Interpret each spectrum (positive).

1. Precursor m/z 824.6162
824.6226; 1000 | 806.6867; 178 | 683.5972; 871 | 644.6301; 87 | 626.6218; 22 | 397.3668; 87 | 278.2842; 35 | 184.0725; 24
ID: Level 3: PE 42:4 | C47H86NO8P | [M+H]+. Eluted at 484 s.

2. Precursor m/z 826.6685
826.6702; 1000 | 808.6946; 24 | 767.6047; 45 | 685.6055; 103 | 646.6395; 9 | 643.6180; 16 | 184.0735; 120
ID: ether phosphatidylcholine; PC O-40:3; C48H92NO7P; [M+H]+. Eluted at 486 s.

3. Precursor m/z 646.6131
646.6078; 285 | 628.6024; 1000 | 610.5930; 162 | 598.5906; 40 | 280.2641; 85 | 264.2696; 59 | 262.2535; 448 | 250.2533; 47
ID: Likely formula C42H79NO3 ([M+H]+, ion C42H80NO3+). Class: Sphingolipids. Eluted at 485 s.

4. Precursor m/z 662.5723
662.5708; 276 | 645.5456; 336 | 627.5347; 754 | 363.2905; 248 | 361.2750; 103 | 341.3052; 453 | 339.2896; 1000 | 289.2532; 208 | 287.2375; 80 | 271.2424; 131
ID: [M+NH4]+ of DG 38:4, C41H72O5 (rule-based lipid annotation). Eluted at 481 s.

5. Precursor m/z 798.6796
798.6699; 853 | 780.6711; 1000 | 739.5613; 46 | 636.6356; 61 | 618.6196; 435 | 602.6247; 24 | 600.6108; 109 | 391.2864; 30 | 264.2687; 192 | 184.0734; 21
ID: C47H92NO8+ fits the precursor and fragments; [M+H]+ of C47H91NO8. Structure not assigned. Eluted at 486 s.

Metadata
Sample metadata: method: positive mode QTOF; run type: pooled QC
Study: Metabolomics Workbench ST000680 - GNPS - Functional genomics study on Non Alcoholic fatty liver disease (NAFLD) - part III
